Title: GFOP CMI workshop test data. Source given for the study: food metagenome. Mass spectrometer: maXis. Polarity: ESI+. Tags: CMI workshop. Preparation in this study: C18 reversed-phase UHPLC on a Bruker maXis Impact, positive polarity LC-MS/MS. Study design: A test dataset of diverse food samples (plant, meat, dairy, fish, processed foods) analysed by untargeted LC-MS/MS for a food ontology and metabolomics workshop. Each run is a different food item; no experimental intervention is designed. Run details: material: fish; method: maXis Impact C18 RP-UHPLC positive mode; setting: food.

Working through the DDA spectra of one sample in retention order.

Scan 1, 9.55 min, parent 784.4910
Big peaks (>50%) at m/z 643.472 [C43H63O4+]	644.476.
Mid-size peaks (15-50%) at m/z 359.258 [C23H35O3+].
Small peaks (<15%) at m/z 117.071 [C9H9+]	119.086 [C9H11+]	131.086 [C10H11+]	133.101 [C10H13+]	145.101 [C11H13+]	159.117 [C12H15+]	184.073	201.164 [C15H21+]	328.264 [C22H34NO+]	360.261	645.479.
What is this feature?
Composition C45H71NO8P+; not identified further. Class: Glycerophospholipids.

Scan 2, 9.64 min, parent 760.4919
Big peaks (>50%) at m/z 184.074	619.472 [C41H63O4+].
Mid-size peaks (15-50%) at m/z 335.258 [C21H35O3+]	620.476.
Small peaks (<15%) at m/z 119.087	121.101 [C9H13+]	131.085 [C10H11+]	145.101 [C11H13+]	328.263 [C22H34NO+]	336.260	621.479.
Which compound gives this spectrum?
Composition C43H71NO8P+; not identified further. Class: Glycerophospholipids.

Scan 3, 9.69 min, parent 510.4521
Big peaks (>50%) at m/z 510.452 [C31H60NO4+ precursor].
Mid-size peaks (15-50%) at m/z 85.029 [C4H5O2+].
Small peaks (<15%) at m/z 86.033	95.086 [C7H11+]	97.103	109.100	135.117 [C10H15+]	137.133 [C10H17+]	144.103	149.132 [C11H17+]	151.151	157.043	255.161	269.171	283.195	311.223	339.251	349.348 [C24H45O+]	367.285 [C22H39O4+]	451.376	452.387	508.579.
What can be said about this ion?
CAR 24:1, C31H59NO4, [M+H]+; acylcarnitine by its class-specific fragments. The chain is known only by its carbons and double bonds.

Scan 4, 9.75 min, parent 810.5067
Big peaks (>50%) at m/z 669.488 [C45H65O4+]	670.491.
Mid-size peaks (15-50%) at m/z 385.274 [C25H37O3+].
Small peaks (<15%) at m/z 131.085 [C10H11+]	184.073	201.164 [C15H21+]	354.279 [C24H36NO+]	386.278	671.495.
What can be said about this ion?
Composition C47H73NO8P+; not identified further. Class: Glycerophospholipids.

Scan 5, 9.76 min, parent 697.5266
Big peaks (>50%) at m/z 514.460 [C32H61NNaO2+]	638.453 [C34H66NNaO6P+]	697.525 [C37H75N2NaO6P+ precursor].
Mid-size peaks (15-50%) at m/z 146.981	184.073	515.464	639.454.
Small peaks (<15%) at m/z 86.097 [C5H12N+]	474.466	516.464	640.460.
What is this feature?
[M+Na]+ of SM 32:1;O2, C37H75N2O6P.

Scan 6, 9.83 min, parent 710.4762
Big peaks (>50%) at m/z 569.457 [C37H61O4+].
Mid-size peaks (15-50%) at m/z 184.073	285.242 [C17H33O3+]	570.459.
Small peaks (<15%) at m/z 145.101 [C11H13+]	211.206 [C14H27O+]	286.244	328.263	571.462.
Annotation?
Composition C39H69NO8P+; not identified further. Class: Glycerophospholipids.

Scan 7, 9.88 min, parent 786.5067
Big peaks (>50%) at m/z 645.488 [C43H65O4+]	646.491.
Mid-size peaks (15-50%) at m/z 184.073	359.258 [C23H35O3+]	361.274 [C23H37O3+].
Small peaks (<15%) at m/z 119.085 [C9H11+]	131.086 [C10H11+]	133.102 [C10H13+]	203.180 [C15H23+]	330.279 [C22H36NO+]	360.262	362.276	647.495.
Best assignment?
Composition C45H73NO8P+; not identified further. Class: Glycerophospholipids.

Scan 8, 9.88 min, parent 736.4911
Big peaks (>50%) at m/z 595.472 [C39H63O4+].
Mid-size peaks (15-50%) at m/z 311.258 [C19H35O3+]	596.476.
Small peaks (<15%) at m/z 184.074	237.221 [C16H29O+]	312.262	328.263 [C22H34NO+]	597.479.
Which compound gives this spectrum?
Composition C41H71NO8P+; not identified further. Class: Glycerophospholipids.

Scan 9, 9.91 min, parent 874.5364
Big peaks (>50%) at m/z 691.470	692.474	815.463 [C47H69NaO8P+]	874.536 [C50H78NNaO8P+ precursor].
Mid-size peaks (15-50%) at m/z 146.982 [C2H5NaO4P+]	816.467.
Small peaks (<15%) at m/z 86.097 [C5H12N+]	184.073	487.224	669.489 [C45H65O4+]	670.493	693.478	817.469.
Which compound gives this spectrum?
[M+Na]+ of PC 42:11, C50H78NO8P.

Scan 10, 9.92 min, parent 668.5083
Big peaks (>50%) at m/z 668.508 [C38H70NO8+ precursor].
Small peaks (<15%) at m/z 184.073	252.270 [C17H34N+]	264.268 [C18H34N+]	265.281	282.280 [C18H36NO+]	283.282	474.472	492.482	654.527.
Best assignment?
[M+H]+ of HexCer 18:1;O2/14:2, C38H69NO8 (rule-based lipid annotation).

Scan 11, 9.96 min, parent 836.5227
Big peaks (>50%) at m/z 695.504 [C47H67O4+]	696.507.
Mid-size peaks (15-50%) at m/z 184.073.
Small peaks (<15%) at m/z 131.085 [C10H11+]	354.279 [C24H36NO+]	385.274 [C25H37O3+]	697.510.
Annotation?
Composition C49H75NO8P+; not identified further. Class: Glycerophospholipids.

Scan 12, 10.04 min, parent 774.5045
Big peaks (>50%) at m/z 184.073.
Mid-size peaks (15-50%) at m/z 146.982 [C2H5NaO4P+]	591.439	592.442	715.431 [C39H65NaO8P+]	774.504 [C42H74NNaO8P+ precursor].
Small peaks (<15%) at m/z 185.076	569.457 [C37H61O4+]	716.435.
What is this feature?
Composition C42H74NNaO8P+; not identified further. Class: Glycerophospholipids.
